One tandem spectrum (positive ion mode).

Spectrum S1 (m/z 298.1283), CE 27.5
79.055[70](C6H7+)  85.029[50](C4H5O2+)  106.065[114](C7H8N+)  107.049[187](C7H7O+)  134.060[110](C8H8NO+)  135.044[102](C8H7O2+)  151.063[42]  152.070[999](C8H10NO2+)  280.118[56](C14H18NO5+ (H2O lost))  298.128[143](precursor)
Call: The ion is C14H20NO6+.

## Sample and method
Study organism: Clematis chinensis
Mass spectrometer: Q Exactive
Project: Reference metabolome of Clematis chinensis, several tissues, redundant spectra removed
